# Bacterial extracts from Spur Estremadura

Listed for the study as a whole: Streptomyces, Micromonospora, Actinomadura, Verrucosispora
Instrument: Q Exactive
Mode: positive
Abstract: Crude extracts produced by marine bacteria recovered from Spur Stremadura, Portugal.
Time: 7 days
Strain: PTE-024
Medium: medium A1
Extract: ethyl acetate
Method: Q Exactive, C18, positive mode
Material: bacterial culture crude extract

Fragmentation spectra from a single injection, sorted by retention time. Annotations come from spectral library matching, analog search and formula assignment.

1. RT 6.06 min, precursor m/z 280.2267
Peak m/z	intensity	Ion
95.086	629	C7H11+ (C10H19NO2 lost)
105.070	458	C8H9+ (C9H21NO2 lost)
107.086	593	C8H11+ (C9H19NO2 lost)
109.101	474	C8H13+ (C9H17NO2 lost)
119.086	442	C9H11+ (C8H19NO2 lost)
121.101	495	C9H13+ (C8H17NO2 lost)
133.101	581	C10H13+ (C7H17NO2 lost)
135.117	851	C10H15+ (C7H15NO2 lost)
147.117	924	C11H15+ (C6H15NO2 lost)
203.179	999	C15H23+ (C2H7NO2 lost)
Annotation: Composition C17H30NO2+; not identified further.

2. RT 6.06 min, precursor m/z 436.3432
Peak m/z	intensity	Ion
107.086	53	C8H11+
135.117	47	C10H15+
144.102	64	C7H14NO2+
149.023	74	C8H5O3+
161.133	59	C12H17+
215.179	84	C16H23+
321.257	95	C24H33+ (C2H13NO4 lost)
339.268	126	C24H35O+ (C2H11NO3 lost)
400.321	999	C26H42NO2+ (2 H2O lost)
418.332	155	C26H44NO3+ (H2O lost)
Annotation: Ion C26H46NO4+, likely [M+H]+ of C26H45NO4; structure open. Class: Steroids and steroid derivatives.
Chance of each structure for C26H45NO4 [M+H]+: 0.21 CC(CCC(=O)OCCN)C1CCC2C3CCC4CC(O)CCC4(C)C3CC(O)C12C (in silico); 0.79 not listed

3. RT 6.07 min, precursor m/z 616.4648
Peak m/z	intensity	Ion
99.081	46	C6H11O+
101.097	37
115.076	92	C6H11O2+
117.091	999	C6H13O2+
175.133	430	C9H19O3+
233.175	156	C12H25O4+
291.217	61	C15H31O5+
320.064	22
599.434	34
Annotation: PPG (10), CC(O)COC(C)COC(C)COC(C)COC(C)COC(C)COC(C)COC(C)COC(C)COC(C)CO or a close isomer (C30H62O11, [M+NH4]+). Class: Organooxygen compounds.
Chance of each structure for C30H62O11 [M+NH4]+: 0.48 PPG (10), CC(O)COC(C)COC(C)COC(C)COC(C)COC(C)COC(C)COC(C)COC(C)COC(C)CO; 0.10 CC(O)COC(C)COC(C)COC(C)COC(C)COCC(C)OCC(C)OCC(C)OCC(C)OCC(C)O; 0.42 not listed

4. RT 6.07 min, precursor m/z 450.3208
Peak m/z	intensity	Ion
76.040	173	C2H6NO2+
158.081	121	C7H12NO3+
161.132	97	C12H17+
175.148	108	C13H19+
201.163	147	C15H21+
215.179	121	C16H23+
321.257	205	C24H33+ (C2H11NO5 lost)
339.268	288	C24H35O+ (C2H9NO4 lost)
355.264	75
414.300	999	C26H40NO3+ (2 H2O lost)
Annotation: [M+H]+, C26H43NO5, CC(CCC(=O)NCC(=O)O)C1CCC2C3C(O)CC4CC(O)CCC4(C)C3CCC12C, Glycoursodeoxycholic acid [level 2] The isomer glycodeoxycholic acid (CC(CCC(=O)NCC(=O)O)C1CCC2C3CCC4CC(O)CCC4(C)C3CC(O)C12C) fits about as well. Compound class: Lipids and lipid-like molecules > Steroids and steroid derivatives.

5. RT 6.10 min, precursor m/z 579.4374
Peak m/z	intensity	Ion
84.081	591	C5H10N+
86.097	155	C5H12N+
102.092	215	C5H12NO+
189.160	181	C9H21N2O2+
337.252	210
455.363	454
525.405	999	C33H53N2O3+ (3 H2O lost)
543.416	403	C33H55N2O4+ (2 H2O lost)
561.425	155	C33H57N2O5+ (H2O lost)
579.439	173	precursor
Annotation: Best ion formula, uncertain: C33H59N2O6+. Class: Steroids and steroid derivatives.

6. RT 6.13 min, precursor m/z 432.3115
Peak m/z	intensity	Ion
76.040	190	C2H6NO2+
107.086	102	C8H11+
135.117	94	C10H15+
158.081	102	C7H12NO3+
161.133	109	C12H17+
215.179	155	C16H23+
321.257	281	C24H33+ (C2H9NO4 lost)
339.268	391	C24H35O+ (C2H7NO3 lost)
414.300	999	C26H40NO3+ (H2O lost)
432.308	249	precursor
Annotation: Composition C26H42NO4+; not identified further. Class: Steroids and steroid derivatives.

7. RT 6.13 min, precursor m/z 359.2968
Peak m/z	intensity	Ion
85.065	192	C5H9O+
95.086	168	C7H11+
127.050	160
145.101	142	C11H13+
159.117	139	C12H15+
213.163	207	C16H21+ (C8H18O2 lost)
227.180	138	C17H23+ (C7H16O2 lost)
236.172	133
341.283	999	C24H37O+ (H2O lost)
359.296	181	precursor
Annotation: Composition C24H39O2+; not identified further. Class: Steroids and steroid derivatives.
Chance of each structure: 0.17 CC(CCCO)C1CCC2=C3CCC4CC(O)CCC4(C)C3CC(O)C21C as [M+H-H2O]+; 0.07 5beta-Cholane-3alpha,7alpha,12alpha,24-tetrol, CC(CCCO)C1CCC2C3C(O)CC4CC(O)CCC4(C)C3CC(O)C12C as [M+H-2H2O]+; 0.76 not listed

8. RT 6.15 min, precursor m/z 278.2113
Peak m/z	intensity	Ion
81.070	33
83.050	999	C5H7O+ (C12H21NO lost)
93.070	25
109.101	44	C8H13+ (C9H15NO2 lost)
121.101	127	C9H13+ (C8H15NO2 lost)
137.132	55	C10H17+ (C7H11NO2 lost)
163.112	45	C11H15O+ (C6H13NO lost)
180.138	50	C11H18NO+ (C6H10O lost)
196.169	116	C12H22NO+ (C5H6O lost)
278.211	30	precursor
Annotation: Ion C17H28NO2+, likely [M+H]+ of C17H27NO2; structure open. Class: Prenol lipids.

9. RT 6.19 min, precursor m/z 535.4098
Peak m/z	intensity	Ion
84.081	285
86.097	66
102.092	137
161.128	437	C7H17N2O2+
321.257	70
339.267	90
457.378	175
499.389	999	C31H51N2O3+ (2 H2O lost)
517.399	490	C31H53N2O4+ (H2O lost)
535.410	101	precursor
Annotation: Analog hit: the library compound | CC(CCC(=O)OCC(C)(C)N)C1CCC2C3CC(O)C4CC(O)CCC4(C)C3CCC12C | [M+H]+ | delta +71.0371 | +C3H5NO. So [M+H]+ of C31H54N2O5. The link is tentative.

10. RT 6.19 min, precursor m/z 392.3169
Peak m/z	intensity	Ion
100.076	82	C5H10NO+
135.117	86	C10H15+
147.117	70	C11H15+
201.163	69	C15H21+ (C9H21NO3 lost)
211.148	76	C16H19+ (C8H23NO3 lost)
215.179	118	C16H23+ (C8H19NO3 lost)
229.159	64
321.257	262	C24H33+ (H9NO3 lost)
339.268	440	C24H35O+ (2 H2O + NH3 lost)
356.294	999	C24H38NO+ (2 H2O lost)
Annotation: Precursor ion composition C24H42NO3+; no structure assigned.

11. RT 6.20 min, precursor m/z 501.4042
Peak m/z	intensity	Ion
86.097	177	C5H12N+
128.107	200	C7H14NO+
145.133	735	C7H17N2O+
215.180	28	C16H23+
227.176	42
321.258	79
339.267	60	C24H35O+ (C7H18N2O2 lost)
424.356	26
483.394	999	C31H51N2O2+ (H2O lost)
501.409	312	precursor
Annotation: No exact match. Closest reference: a known compound, CC(=O)NCCCCCNC1CCC2(C)C(C1)CC(O)C1C2CCC2(C)C(C(C)CCC(=O)O)CCC12 ([M+H]+ 519.4156), shifted by -18.0106 (-H2O). That gives C31H53N2O3+. The scaffold is a hypothesis.

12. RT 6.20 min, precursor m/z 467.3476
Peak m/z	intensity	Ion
76.040	64	C2H6NO2+
135.117	48	C10H15+
158.081	46	C7H12NO3+
163.039	77	C9H7O3+
215.179	64	C16H23+
221.080	50	C12H13O4+
321.257	121	C24H33+ (C2H14N2O5 lost)
339.268	198	C24H35O+ (C2H12N2O4 lost)
414.300	999	C26H40NO3+ (2 H2O + NH3 lost)
432.310	137	C26H42NO4+ (H2O + NH3 lost)
Annotation: Glycoursodeoxycholic acid, CC(CCC(=O)NCC(=O)O)C1CCC2C3C(O)CC4CC(O)CCC4(C)C3CCC12C or a close isomer (C26H43NO5, [M+NH4]+). Class: Steroids and steroid derivatives.
Chance of each structure for C26H43NO5 [M+NH4]+: 0.29 Glycoursodeoxycholic acid, CC(CCC(=O)NCC(=O)O)C1CCC2C3C(O)CC4CC(O)CCC4(C)C3CCC12C; 0.12 glycodeoxycholic acid, CC(CCC(=O)NCC(=O)O)C1CCC2C3CCC4CC(O)CCC4(C)C3CC(O)C12C; 0.06 Glycohyodeoxycholic acid, CC(CCC(=O)NCC(=O)O)C1CCC2C3CC(O)C4CC(O)CCC4(C)C3CCC12C; 0.53 not listed

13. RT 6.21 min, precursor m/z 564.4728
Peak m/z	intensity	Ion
86.097	126	C5H12N+
128.107	162	C7H14NO+
145.133	668	C7H17N2O+
215.179	26
227.176	51	C12H23N2O2+
321.257	81
339.268	91
483.394	999	C31H51N2O2+ (C2H11NO2 lost)
501.404	512	C31H53N2O3+ (C2H9NO lost)
519.415	402	C31H55N2O4+ (C2H7N lost)
Annotation: Composition C33H62N3O4+; not identified further.

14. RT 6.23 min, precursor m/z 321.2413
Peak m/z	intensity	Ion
81.070	491	C6H9+
95.086	641	C7H11+
107.086	439	C8H11+
109.101	910	C8H13+
121.101	424	C9H13+
123.117	631	C9H15+ (C11H18O3 lost)
133.101	461	C10H13+ (C10H20O3 lost)
151.112	589	C10H15O+ (C10H18O2 lost)
303.231	792	C20H31O2+ (H2O lost)
321.242	999	precursor
Annotation: Composition C20H33O3+; not identified further.

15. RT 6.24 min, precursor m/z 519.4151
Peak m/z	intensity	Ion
86.097	155
128.107	197
145.133	715	C7H17N2O+
215.179	33	C16H23+
227.176	54	C12H23N2O2+
321.257	73
339.268	91
483.394	999	C31H51N2O2+ (2 H2O lost)
501.404	392	C31H53N2O3+ (H2O lost)
519.415	132	precursor
Annotation: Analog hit: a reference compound | CC(CCC(=O)N1CCNCC1)C1CCC2C3CCC4CC(O)CCC4(C)C3CC(O)C12C | [M+H]+ | delta +58.0419 | +C3H6O. So [M+H]+ of C31H54N2O4. The scaffold is a hypothesis. May be an in-source fragment of 13.

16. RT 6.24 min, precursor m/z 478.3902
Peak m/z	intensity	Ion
86.097	77	C5H12N+
87.081	40
104.107	388	C5H14NO+
186.149	113	C10H20NO2+
215.179	67	C16H23+
321.257	48
339.268	82
442.368	999	C29H48NO2+ (2 H2O lost)
460.378	220	C29H50NO3+ (H2O lost)
478.395	43	precursor
Annotation: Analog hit: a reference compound | CC(CCC(=O)OCC(C)(C)N)C1CCC2C3C(O)CC4CC(O)CCC4(C)C3CCC12C | [M+H]+ | delta +14.0157 | +CH2. That gives C29H51NO4 ([M+H]+). Suggests one more CH2 (methylated form or homolog). The formula is firmer than the structure.

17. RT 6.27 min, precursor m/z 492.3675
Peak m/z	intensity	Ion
100.076	659
101.060	56
118.086	168	C5H12NO2+
215.180	69	C16H23+
216.141	62
321.255	62
339.268	110
456.347	999	C29H46NO3+ (2 H2O lost)
474.357	256	C29H48NO4+ (H2O lost)
492.366	65	precursor
Annotation: [M+H]+ of C29H49NO5. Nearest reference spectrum Val-DCA, CC(C)C(NC(=O)CCC(C)C1CCC2C3CCC4CC(O)CCC4(C)C3CC(O)C12C)C(=O)O; the fit is partial, so an isomer is as likely. The spectrum does not separate it from Val-UDCA (CC(C)C(NC(=O)CCC(C)C1CCC2C3C(O)CC4CC(O)CCC4(C)C3CCC12C)C(=O)O).

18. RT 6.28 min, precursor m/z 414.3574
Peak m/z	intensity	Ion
81.070	21
83.086	25
84.081	22
88.076	86	C4H10NO+
114.091	124	C6H12NO+
132.102	999	C6H14NO2+
150.112	45	C6H16NO3+
309.278	638	C20H37O2+ (C4H11NO2 lost)
414.357	756	precursor
Annotation: Composition C24H48NO4+; not identified further. Class: Fatty Acyls.

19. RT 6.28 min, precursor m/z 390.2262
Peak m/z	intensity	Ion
137.060	37
147.080	58	C10H11O+
151.075	999	C9H11O2+
163.075	41	C10H11O2+
165.091	121	C10H13O2+
177.091	132	C11H13O2+
191.106	48	C12H15O2+ (C10H17NO3 lost)
217.122	38
340.166	280	C21H24O4+•
355.190	227	C22H27O4+ (H2O + NH3 lost)
Annotation: Ion C22H32NO5+, likely [M+NH4]+ of C22H28O5; structure open.
Chance of each structure for C22H28O5 [M+NH4]+: 0.13 3,4-bis(3,4-dimethoxybenzyl)tetrahydrofuran, COc1ccc(CC2COCC2Cc2ccc(OC)c(OC)c2)cc1OC; 0.09 COc1ccc(CC(C)C(C=O)Cc2ccc(OC)c(OC)c2)cc1OC; 0.78 not listed

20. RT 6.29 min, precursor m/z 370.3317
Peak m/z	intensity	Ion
81.070	21
83.086	22
88.076	999	C4H10NO+
95.086	30
106.087	264	C4H12NO2+
109.101	20
309.278	428	C20H37O2+ (C2H7NO lost)
370.331	528	precursor
Annotation: Lipid FA 18:1 amide of diethanolamine (C22H43NO3, [M+H]+); chains and positions are not fixed.

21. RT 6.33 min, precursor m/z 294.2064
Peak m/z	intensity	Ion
93.070	174	C7H9+
107.086	208	C8H11+ (C9H17NO3 lost)
119.086	20
123.117	49	C9H15+ (C8H13NO3 lost)
135.117	999	C10H15+ (C7H13NO3 lost)
152.143	35
172.075	45
194.154	31
Annotation: Composition C17H28NO3+; not identified further.

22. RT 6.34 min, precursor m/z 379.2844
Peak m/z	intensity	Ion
81.070	650	C6H9+
95.086	999	C7H11+
107.086	571	C8H11+
109.101	923	C8H13+
121.101	482	C9H13+
123.117	502	C9H15+
133.101	419	C10H13+
135.117	924	C10H15+
149.132	513	C11H17+
361.273	526	C23H37O3+ (H2O lost)
Annotation: Composition C23H39O4+; not identified further.

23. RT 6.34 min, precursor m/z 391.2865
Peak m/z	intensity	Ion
121.065	288
145.101	374	C11H13+
149.023	355	C8H5O3+
180.102	299
309.257	999	C23H33+ (CH6O4 lost)
328.190	243
337.252	214	C24H33O+ (3 H2O lost)
346.201	290
355.263	644	C24H35O2+ (2 H2O lost)
373.273	288	C24H37O3+ (H2O lost)
Annotation: Tentative: 12-Ketolithocholic acid (C24H38O4, [M+H]+), CC(CCC(=O)O)C1CCC2C3CCC4CC(O)CCC4(C)C3CC(=O)C12C, or a close isomer. Belongs to Steroids and steroid derivatives.

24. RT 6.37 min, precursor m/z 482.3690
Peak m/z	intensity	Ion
81.070	87	C6H9+
97.065	74	C6H9O+
99.081	339	C6H11O+
101.096	104	C6H13O+
115.076	320	C6H11O2+
117.091	164	C6H13O2+
157.122	999	C9H17O2+
175.133	87	C9H19O3+
215.164	99	C12H23O3+
465.342	94	C24H49O8+ (NH3 lost)
Annotation: Ion C24H52NO8+, likely [M+NH4]+ of C24H48O8; structure open.
Chance of each structure for C24H48O8 [M+NH4]+: 0.16 C=CCOCC(C)OCC(C)OCC(C)OCC(C)OCC(C)OCC(C)OCC(C)O (in silico); 0.05 1,5,9,13,17,21,25,29-octaoxacyclodotriacontane, C1COCCCOCCCOCCCOCCCOCCCOCCCOCCCOC1; 0.05 CCC(C)(C)C(=O)OCCCOCCCOCCCOCCCOCCCOCCCO; 0.74 not listed

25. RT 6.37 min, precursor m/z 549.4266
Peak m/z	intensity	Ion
84.081	424	C5H10N+
86.097	110	C5H12N+
89.060	102
102.092	159	C5H12NO+
175.144	271	C8H19N2O2+
439.369	96	C29H47N2O+ (C3H10O4 lost)
457.379	299	C29H49N2O2+ (C3H8O3 lost)
513.405	999	C32H53N2O3+ (2 H2O lost)
531.415	391	C32H55N2O4+ (H2O lost)
549.432	118	precursor
Annotation: Ion C32H57N2O5+, likely [M+H]+ of C32H56N2O5; structure open. Class: Steroids and steroid derivatives.

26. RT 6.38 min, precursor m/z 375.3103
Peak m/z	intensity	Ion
81.070	418	C6H9+
83.086	230	C6H11+
95.086	553	C7H11+
97.102	258	C7H13+
109.101	444	C8H13+
121.101	209	C9H13+
123.117	290	C9H15+
135.117	197	C10H15+
265.216	278
321.278	999	C21H37O2+ (3 H2O lost)
Annotation: Ion C21H43O5+, likely [M+H]+ of C21H42O5; structure open.

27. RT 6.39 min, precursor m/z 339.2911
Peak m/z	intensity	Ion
81.070	251	C6H9+
93.070	214	C7H9+
95.086	319	C7H11+
105.070	752	C8H9+
107.086	242	C8H11+
109.101	254	C8H13+
121.101	163	C9H13+
123.117	202	C9H15+
135.117	999	C10H15+
321.278	607	C21H37O2+ (H2O lost)
Annotation: Best ion formula, uncertain: C21H39O3+. This ion alone may not settle the call.

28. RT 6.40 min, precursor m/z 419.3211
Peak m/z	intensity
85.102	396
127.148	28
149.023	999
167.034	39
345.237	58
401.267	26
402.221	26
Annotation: Unassigned.

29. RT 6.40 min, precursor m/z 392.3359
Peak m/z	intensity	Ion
81.070	186	C6H9+
95.086	279	C7H11+
97.102	119	C7H13+
105.070	480	C8H9+
109.101	229	C8H13+
123.117	147	C9H15+
293.283	136	C20H37O+ (CH9NO4 lost)
303.268	163	C21H35O+ (H11NO4 lost)
321.278	999	C21H37O2+ (H9NO3 lost)
339.289	315	C21H39O3+ (2 H2O + NH3 lost)
Annotation: Best ion formula, uncertain: C21H46NO5+.

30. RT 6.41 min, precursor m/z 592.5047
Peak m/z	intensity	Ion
86.097	225	C5H12N+
156.138	148	C9H18NO+
173.165	626	C9H21N2O+
321.257	69	C24H33+
339.268	74
424.357	51
441.384	63
511.426	999	C33H55N2O2+ (C2H11NO2 lost)
529.436	579	C33H57N2O3+ (C2H9NO lost)
547.447	400	C33H59N2O4+ (C2H7N lost)
Annotation: Best ion formula, uncertain: C35H66N3O4+.

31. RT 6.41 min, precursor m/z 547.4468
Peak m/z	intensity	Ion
86.097	300	C5H12N+
156.138	227	C9H18NO+
173.165	752	C9H21N2O+
321.257	82
339.268	71
424.357	52
441.383	74	C29H49N2O+ (C4H10O3 lost)
511.425	999	C33H55N2O2+ (2 H2O lost)
529.436	456	C33H57N2O3+ (H2O lost)
547.447	107	precursor
Annotation: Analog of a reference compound (CC(CCC(=O)NCCCCCN)C1CCC2C3CCC4CC(O)CCC4(C)C3CC(O)C12C); mass difference +70.0419, +C4H6O. So [M+H]+ of C33H58N2O4. Treat the relationship as a lead only. Co-elutes with 30, which gives this ion as a fragment: possibly formed in the source.

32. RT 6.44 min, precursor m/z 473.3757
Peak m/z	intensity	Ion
99.092	282	C5H11N2+
133.101	61	C10H13+
135.117	64	C10H15+
147.117	65	C11H15+
159.117	60	C12H15+
181.133	140	C10H17N2O+
215.179	126	C16H23+
321.257	85
339.267	128	C24H35O+ (C5H14N2O2 lost)
437.352	999	C29H45N2O+ (2 H2O lost)
Annotation: Level 4: C29H48N2O3 | [M+H]+.

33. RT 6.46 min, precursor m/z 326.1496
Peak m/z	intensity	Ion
167.060	26
185.071	281	C11H9N2O+ (C7H11NO2 lost)
209.117	37
212.082	106	C12H10N3O+ (C6H10O2 lost)
213.066	266	C12H9N2O2+ (C6H11NO lost)
262.134	34
280.144	999	C17H18N3O+ (CH2O2 lost)
281.174	47
308.295	29
326.149	414	precursor
Annotation: Ion C18H20N3O3+, likely [M+H]+ of C18H19N3O3; structure open.
Chance of each structure for C18H19N3O3 [M+H]+: 0.05 CCC(C)C(NC(=O)c1cc2c(cn1)[nH]c1ccccc12)C(=O)O; 0.04 CC(C)CC(NC(=O)c1nccc2c1[nH]c1ccccc12)C(=O)O (in silico); 0.03 CC(C)CC(NC(=O)c1cc2c(cn1)[nH]c1ccccc12)C(=O)O; 0.88 not listed

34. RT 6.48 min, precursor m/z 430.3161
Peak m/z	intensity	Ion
81.070	319	C6H9+
88.040	171	C3H6NO2+
95.086	219	C7H11+
106.050	958	C3H8NO3+
109.101	192	C8H13+
123.117	166	C9H15+
307.263	999	C20H35O2+ (C3H9NO4 lost)
311.294	136	C20H39O2+ (C3H5NO4 lost)
394.295	229	C23H40NO4+ (2 H2O lost)
412.305	763	C23H42NO5+ (H2O lost)
Annotation: Ion C23H44NO6+, likely [M+H]+ of C23H43NO6; structure open.

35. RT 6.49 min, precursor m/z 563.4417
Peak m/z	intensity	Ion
84.081	578	C5H10N+
86.097	156	C5H12N+
102.092	179	C5H12NO+
189.160	154	C9H21N2O2+
339.268	68
439.368	121
457.378	388	C29H49N2O2+ (C4H10O3 lost)
527.420	999	C33H55N2O3+ (2 H2O lost)
545.431	500	C33H57N2O4+ (H2O lost)
563.443	164	precursor
Annotation: Composition C33H59N2O5+; not identified further. Class: Steroids and steroid derivatives.

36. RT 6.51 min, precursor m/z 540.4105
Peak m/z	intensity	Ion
81.070	81	C6H9+
97.065	69	C6H9O+
99.081	324	C6H11O+
101.096	113	C6H13O+
115.076	321	C6H11O2+
117.091	177	C6H13O2+
157.122	999	C9H17O2+
175.133	71	C9H19O3+
215.164	97	C12H23O3+
523.384	43	C27H55O9+ (NH3 lost)
Annotation: Ion C27H58NO9+, likely [M+NH4]+ of C27H54O9; structure open. Class: Organooxygen compounds.
Chance of each structure for C27H54O9 [M+NH4]+: 0.20 C=CCOCC(C)OCC(C)OCC(C)OCC(C)OCC(C)OCC(C)OCC(C)OCC(C)O (in silico); 0.80 not listed

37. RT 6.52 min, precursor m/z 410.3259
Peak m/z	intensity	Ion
81.070	65	C6H9+
89.060	83
95.086	73	C7H11+
135.117	90	C10H15+
195.138	70	C12H19O2+
215.179	71	C16H23+ (C8H21NO4 lost)
339.268	131	C24H35O+ (H9NO3 lost)
357.278	999	C24H37O2+ (2 H2O + NH3 lost)
365.288	125
369.217	393
Annotation: ChenoDeoxyCholic acid, CC(CCC(=O)O)C1CCC2C3C(O)CC4CC(O)CCC4(C)C3CCC12C or a close isomer (C24H40O4, [M+NH4]+). Class: Steroids and steroid derivatives.
Chance of each structure for C24H40O4 [M+NH4]+: 0.30 Hyodeoxycholic acid, CC(CCC(=O)O)C1CCC2C3CC(O)C4CC(O)CCC4(C)C3CCC12C; 0.10 Deoxycholic acid, CC(CCC(=O)O)C1CCC2C3CCC4CC(O)CCC4(C)C3CC(O)C12C; 0.07 ChenoDeoxyCholic acid, CC(CCC(=O)O)C1CCC2C3C(O)CC4CC(O)CCC4(C)C3CCC12C; 0.06 CC(CCC(=O)O)C1CCC2C3CCC4CC(O)CCC4(C)C3C(O)CC12C; 0.05 CC(CCC(=O)O)C1CCC2C3CCC4(O)CC(O)CCC4(C)C3CCC12C; 0.42 not listed

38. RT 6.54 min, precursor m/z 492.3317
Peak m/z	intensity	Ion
76.040	119	C2H6NO2+
85.102	114	C6H13+
135.117	73	C10H15+
137.046	72
149.023	117	C8H5O3+
158.081	80	C7H12NO3+
215.179	110	C16H23+
321.257	179
339.268	263	C24H35O+ (C4H11NO5 lost)
414.300	999	C26H40NO3+ (C2H6O3 lost)
Annotation: Composition C28H46NO6+; not identified further. Class: Steroids and steroid derivatives.
